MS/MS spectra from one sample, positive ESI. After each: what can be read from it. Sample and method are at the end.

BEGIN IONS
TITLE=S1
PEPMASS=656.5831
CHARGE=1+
183.175 3
309.047 4
383.317 19 C23H43O4+
411.346 23 C25H47O4+
439.378 94 C27H51O4+
467.409 19 C29H55O4+
495.443 20 C31H59O4+
591.371 4
656.583 100 precursor
END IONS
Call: triacylglycerol; TG 36:0; C39H74O6; [M+NH4]+. tR 8.7 min.

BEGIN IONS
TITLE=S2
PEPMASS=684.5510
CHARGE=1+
293.229 6 C22H29+
311.237 11 C22H31O+
339.291 88 C21H39O3+
385.274 16 C25H37O3+
649.520 23 C43H69O4+ loss of H2O + NH3
667.531 23 C43H71O5+ loss of NH3
684.555 100 precursor
END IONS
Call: Ion C43H74NO5+, likely [M+NH4]+ of C43H70O5; structure open. Estimated probability 1.00. tR 7.5 min.

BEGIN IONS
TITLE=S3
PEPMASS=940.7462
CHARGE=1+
285.243 1
311.236 1
595.472 22 C39H63O4+
695.503 4 C47H67O4+
782.568 1 C51H76NO5+
810.588 1
923.710 2 C61H95O6+ loss of NH3
940.741 100 precursor
END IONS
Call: Tentative composition C61H98NO6+. tR 9.7 min.

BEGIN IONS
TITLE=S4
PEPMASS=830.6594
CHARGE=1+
689.644 96 C45H85O4+
830.659 100 precursor
END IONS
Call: phosphatidylethanolamine; PE 42:1; C47H92NO8P; [M+H]+. tR 9.0 min.

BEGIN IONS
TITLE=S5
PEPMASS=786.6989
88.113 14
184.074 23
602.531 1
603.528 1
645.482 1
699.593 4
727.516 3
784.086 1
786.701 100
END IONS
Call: Unknown. tR 9.0 min.

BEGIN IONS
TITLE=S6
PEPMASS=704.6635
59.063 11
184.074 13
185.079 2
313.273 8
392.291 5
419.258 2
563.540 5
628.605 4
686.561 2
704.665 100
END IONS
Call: No confident match or formula. tR 8.2 min.

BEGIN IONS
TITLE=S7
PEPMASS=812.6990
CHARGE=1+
184.073 6
264.268 21 C18H34N+
614.624 11 C42H80NO+
627.534 12
629.547 13
632.634 41 C42H82NO2+
650.645 5 C42H84NO3+
753.537 22
794.684 100 C48H92NO7+ loss of H2O
812.693 42 precursor
END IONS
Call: The ion is C48H94NO8+. Class: Sphingolipids. Estimated probability 1.00. tR 8.4 min.

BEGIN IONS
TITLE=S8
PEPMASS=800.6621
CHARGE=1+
184.072 9
264.270 14 C18H34N+
590.587 6 C39H76NO2+
602.584 33 C40H76NO2+
620.595 34 C40H78NO3+
659.585 13 C39H79O7+
741.488 13
782.648 100 C46H88NO8+ loss of H2O
788.617 4
800.655 81 precursor
END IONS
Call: Ion C46H90NO9+, likely [M+H]+ of C46H89NO9; structure open. Estimated probability 0.98. tR 7.7 min.

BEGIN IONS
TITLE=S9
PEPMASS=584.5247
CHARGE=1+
311.258 52 C19H35O3+
313.274 68 C19H37O3+
339.291 3
549.486 100 C35H65O4+ loss of H2O + NH3
567.500 9 C35H67O5+ loss of NH3
584.525 40 precursor
END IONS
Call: diacylglycerol; DG 16:0_16:1; C35H66O5; [M+NH4]+. tR 7.4 min.

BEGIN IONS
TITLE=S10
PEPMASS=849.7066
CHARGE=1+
184.073 13 C5H15NO4P+
762.601 100 C42H85NO8P+ loss of C5H13N
790.620 3
791.622 20
END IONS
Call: The ion is C47H98N2O8P+. Estimated probability 0.96. tR 7.4 min.

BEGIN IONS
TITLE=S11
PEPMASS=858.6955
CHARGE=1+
184.073 12 C5H15NO4P+
207.998 1
673.511 1
675.525 2
763.492 1
763.518 1
775.541 1
793.541 1
799.515 2
858.694 100 precursor
END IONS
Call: phosphatidylcholine; PC 41:1; C49H96NO8P; [M+H]+. tR 9.1 min.

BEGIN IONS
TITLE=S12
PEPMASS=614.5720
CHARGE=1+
313.274 53 C19H37O3+
327.290 6 C20H39O3+
341.306 55 C21H41O3+
579.535 100 C37H71O4+ loss of H2O + NH3
597.545 7 C37H73O5+ loss of NH3
614.571 34 precursor
END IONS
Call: Fragments are those of a diacylglycerol. Mass fits DG 16:0_18:0, C37H72O5, as [M+NH4]+. tR 8.3 min.

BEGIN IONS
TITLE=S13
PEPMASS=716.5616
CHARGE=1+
184.070 4
325.279 8
339.291 27 C21H39O3+
356.977 5
378.276 16 C19H41NO4P+
392.297 6 C27H38NO+
462.321 4
575.527 5
575.546 7
716.560 100 precursor
END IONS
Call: The ion is C40H79NO7P+. Estimated probability 1.00. tR 7.5 min.

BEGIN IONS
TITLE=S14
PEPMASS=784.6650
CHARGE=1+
184.073 9
264.269 22 C18H34N+
579.533 20 C37H71O4+
586.590 12 C40H76NO+
601.513 45
604.602 42 C40H78NO2+
643.596 10
725.509 79
766.657 100 C46H88NO7+ loss of H2O
784.672 26 precursor
END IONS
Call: Lipid HexCer 40:1;O2 (C46H89NO8, [M+H]+); chains and positions are not fixed. Estimated probability 0.96. tR 7.9 min.

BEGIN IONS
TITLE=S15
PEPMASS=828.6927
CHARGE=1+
264.268 12 C18H34N+
618.618 5 C41H80NO2+
630.618 33 C42H80NO2+
632.632 3
648.628 38 C42H82NO3+
769.493 6
810.682 100 C48H92NO8+ loss of H2O
828.688 37 precursor
END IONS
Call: Ion C48H94NO9+, likely [M+H]+ of C48H93NO9; structure open. Estimated probability 1.00. tR 8.1 min.

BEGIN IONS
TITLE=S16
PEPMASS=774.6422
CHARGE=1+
124.999 1
184.074 15 C5H15NO4P+
633.528 1 C36H74O6P+
633.588 10 C41H77O4+
659.591 1
731.518 1
772.139 1
774.632 100 precursor
END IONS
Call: ether phosphatidylcholine; PC O-36:1; C44H88NO7P; [M+H]+. Sum composition; the individual chains are not resolved. tR 8.1 min.

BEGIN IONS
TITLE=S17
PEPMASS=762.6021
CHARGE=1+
86.098 2
125.000 4 C2H6O4P+
184.073 32 C5H15NO4P+
184.858 2
184.964 2
185.066 2
185.169 2
524.370 2 C26H55NO7P+
760.169 6
762.599 100 precursor
END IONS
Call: Level 3: PC 34:0 | C42H84NO8P | [M+H]+. tR 7.4 min.

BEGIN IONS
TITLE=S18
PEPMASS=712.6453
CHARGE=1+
411.349 5 C25H47O4+
439.379 33 C27H51O4+
467.409 36 C29H55O4+
495.440 59 C31H59O4+
523.473 11 C33H63O4+
551.503 7 C35H67O4+
712.643 100 precursor
END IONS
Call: [M+NH4]+ of TG 40:0, C43H82O6 (rule-based lipid annotation). tR 9.4 min.

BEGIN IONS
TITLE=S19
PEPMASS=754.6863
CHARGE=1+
409.381 2 C30H49+
467.409 2 C29H55O4+
481.427 21 C30H57O4+
495.440 25 C31H59O4+
509.456 39 C32H61O4+
523.470 9 C33H63O4+
537.483 14
551.505 4 C35H67O4+
571.463 3
754.690 100 precursor
END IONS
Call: Tentative composition C46H92NO6+. tR 9.9 min.

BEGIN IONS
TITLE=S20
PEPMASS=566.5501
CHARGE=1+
252.269 10 C17H34N+
264.269 90 C18H34N+
282.280 16 C18H36NO+
518.528 5 C35H68NO+ loss of CH4O2
530.531 18 C36H68NO+ loss of 2 H2O
548.541 100 C36H70NO2+ loss of H2O
566.553 24 precursor
END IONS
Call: Head-group and chain ions give ceramide: Cer 18:1;O2/18:0, C36H71NO3, [M+H]+. Double-bond positions are not determined. tR 7.4 min.

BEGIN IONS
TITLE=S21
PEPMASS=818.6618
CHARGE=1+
184.073 18 C5H15NO4P+
185.079 1
633.573 1
677.642 1
760.584 18 C42H83NO8P+ loss of C4H10
818.663 100 precursor
END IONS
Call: Level 3: PC 38:0 | C46H92NO8P | [M+H]+. tR 8.7 min.

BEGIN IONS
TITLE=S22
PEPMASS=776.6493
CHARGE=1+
184.073 18 C5H15NO4P+
385.275 5
392.290 3 C20H43NO4P+
591.358 1
635.535 1 C36H76O6P+
661.607 1
716.462 1
718.580 1 C40H81NO7P+ loss of C4H10
776.651 100 precursor
END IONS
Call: [M+H]+ of PC O-36:0, C44H90NO7P (rule-based lipid annotation). tR 8.6 min.

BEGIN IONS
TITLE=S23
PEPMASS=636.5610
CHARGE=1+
271.240 4
289.252 16 C20H33O+
313.274 67 C19H37O3+
339.286 2
345.282 3
363.290 65 C23H39O3+
601.519 70 C39H69O4+ loss of H2O + NH3
619.526 48 C39H71O5+ loss of NH3
636.553 100 precursor
END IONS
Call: Ion C39H74NO5+, likely [M+NH4]+ of C39H70O5; structure open. Estimated probability 0.99. tR 7.7 min.

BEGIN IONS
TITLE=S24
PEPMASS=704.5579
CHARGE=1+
294.316 3 C20H40N+
307.300 4 C21H39O+
313.274 71 C19H37O3+
392.293 43 C20H43NO4P+
436.282 4 C21H43NO6P+
563.540 23 C37H71O3+
686.549 3 C39H77NO6P+ loss of H2O
704.559 100 precursor
END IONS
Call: Ion C39H79NO7P+, likely [M+H]+ of C39H78NO7P; structure open. Estimated probability 1.00. tR 7.7 min.

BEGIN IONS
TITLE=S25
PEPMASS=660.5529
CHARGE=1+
201.165 6 C15H21+
267.210 11 C20H27+
285.219 12
313.277 5
339.287 3
341.306 76 C21H41O3+
359.258 15 C23H35O3+
625.520 31 C41H69O4+ loss of H2O + NH3
643.531 29 C41H71O5+ loss of NH3
660.559 100 precursor
END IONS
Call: diacylglycerol; DG 18:0_20:5; C41H70O5; [M+NH4]+. tR 7.8 min.

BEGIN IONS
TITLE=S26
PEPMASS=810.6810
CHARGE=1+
184.073 6
264.269 22 C18H34N+
605.550 6 C39H73O4+
612.609 14 C42H78NO+
627.533 20
630.619 44 C42H80NO2+
648.630 6 C42H82NO3+
751.527 33
792.672 100 C48H90NO7+ loss of H2O
END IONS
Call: Ion C48H92NO8+, likely [M+H]+ of C48H91NO8; structure open. Class: Sphingolipids. Estimated probability 0.97. tR 7.8 min.

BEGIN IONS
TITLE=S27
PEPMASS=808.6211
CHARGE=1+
184.073 4 C5H15NO4P+
335.331 1 C23H43O+
389.305 22 C25H41O3+
392.293 2
417.337 4 C27H45O3+
420.323 11 C22H47NO4P+
512.314 2 C27H47NO6P+
667.603 8 C45H79O3+
790.606 1 C47H85NO6P+ loss of H2O
808.613 100
END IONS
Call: Precursor ion composition C47H87NO7P+; no structure assigned. tR 8.2 min.

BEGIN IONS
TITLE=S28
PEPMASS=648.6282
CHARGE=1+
262.252 8 C18H32N+
264.268 30 C18H34N+
282.280 4 C18H36NO+
612.606 9 C42H78NO+ loss of 2 H2O
630.617 100 C42H80NO2+ loss of H2O
648.627 28 precursor
END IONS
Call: Ion C42H82NO3+, likely [M+H]+ of C42H81NO3; structure open. Class: Sphingolipids. Estimated probability 1.00. tR 8.5 min.

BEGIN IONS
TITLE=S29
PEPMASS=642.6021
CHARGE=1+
313.275 5 C19H37O3+
341.306 36 C21H41O3+
369.339 7 C23H45O3+
607.567 100 C39H75O4+ loss of H2O + NH3
625.579 3
642.605 21 precursor
END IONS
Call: Lipid: DG 18:0_18:0 (C39H76O5, [M+NH4]+). tR 8.8 min.

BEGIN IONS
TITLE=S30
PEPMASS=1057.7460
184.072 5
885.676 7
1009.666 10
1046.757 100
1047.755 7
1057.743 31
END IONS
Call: No annotation. tR 8.7 min.

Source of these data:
Source: Mus musculus
Study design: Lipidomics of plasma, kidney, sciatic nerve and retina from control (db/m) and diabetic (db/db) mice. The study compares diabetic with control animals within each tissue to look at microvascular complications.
Health: diabetic
Material: retina
Enos background: +/+
Genotype: db/db
Data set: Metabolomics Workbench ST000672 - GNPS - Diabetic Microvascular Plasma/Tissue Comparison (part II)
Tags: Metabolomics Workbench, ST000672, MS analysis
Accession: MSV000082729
